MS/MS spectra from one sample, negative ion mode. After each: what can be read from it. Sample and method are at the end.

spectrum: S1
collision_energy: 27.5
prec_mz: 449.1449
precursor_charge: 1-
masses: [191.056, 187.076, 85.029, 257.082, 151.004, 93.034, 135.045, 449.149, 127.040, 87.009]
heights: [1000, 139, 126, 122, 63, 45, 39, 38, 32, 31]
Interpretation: C22H25O10-; most likely C22H26O10 as [M-H]-. No structure assigned.
Assigned peaks: 85.029 C4H5O2-; 93.034 C6H5O-; 187.076 C12H11O2-; 191.056 C7H11O6-; 257.082 C15H13O4- loss of C7H12O6; 449.149 precursor

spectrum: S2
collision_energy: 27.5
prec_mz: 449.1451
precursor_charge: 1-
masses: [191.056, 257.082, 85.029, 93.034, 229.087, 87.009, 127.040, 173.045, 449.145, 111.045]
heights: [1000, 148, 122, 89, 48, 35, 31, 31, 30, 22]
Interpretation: C22H25O10-; most likely C22H26O10 as [M-H]-. No structure assigned.
Assigned peaks: 85.029 C4H5O2-; 93.034 C6H5O-; 191.056 C7H11O6-; 229.087 C14H13O3-; 257.082 C15H13O4- loss of C7H12O6; 449.145 precursor

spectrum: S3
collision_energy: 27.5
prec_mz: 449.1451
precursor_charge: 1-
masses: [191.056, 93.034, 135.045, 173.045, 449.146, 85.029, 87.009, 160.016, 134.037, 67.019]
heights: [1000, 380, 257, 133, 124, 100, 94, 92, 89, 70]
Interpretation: C22H25O10-; most likely C22H26O10 as [M-H]-. No structure assigned. Class: Organooxygen compounds.
Assigned peaks: 67.019 C4H3O-; 85.029 C4H5O2-; 87.009 C3H3O3-; 93.034 C6H5O-; 135.045 C8H7O2-; 173.045 C7H9O5-; 191.056 C7H11O6-; 449.146 precursor

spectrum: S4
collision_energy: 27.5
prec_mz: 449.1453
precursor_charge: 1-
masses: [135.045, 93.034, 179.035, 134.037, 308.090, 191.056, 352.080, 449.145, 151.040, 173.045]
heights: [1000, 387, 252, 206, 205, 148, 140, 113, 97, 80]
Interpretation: C22H25O10-; most likely C22H26O10 as [M-H]-. No structure assigned. Class: Organooxygen compounds.
Assigned peaks: 93.034 C6H5O-; 134.037 C8H6O2-•; 135.045 C8H7O2-; 151.040 C8H7O3-; 173.045 C7H9O5-; 179.035 C9H7O4-; 191.056 C7H11O6-; 308.090 C15H16O7-•; 352.080 C16H16O9-•; 449.145 precursor

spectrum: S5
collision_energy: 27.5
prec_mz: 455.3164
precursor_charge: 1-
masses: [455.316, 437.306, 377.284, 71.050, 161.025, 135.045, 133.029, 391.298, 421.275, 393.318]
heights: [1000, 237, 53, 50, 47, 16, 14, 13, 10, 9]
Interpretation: C29H43O4-; most likely C29H44O4 as [M-H]-. No structure assigned.
Assigned peaks: 71.050 C4H7O-; 133.029 C8H5O2-; 135.045 C8H7O2-; 161.025 C9H5O3-; 377.284 C27H37O- loss of C2H6O3; 421.275 C28H37O3- loss of CH6O; 437.306 C29H41O3- loss of H2O; 455.316 precursor

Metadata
Study organism: Nerium oleander
Acquired on: Q Exactive
Data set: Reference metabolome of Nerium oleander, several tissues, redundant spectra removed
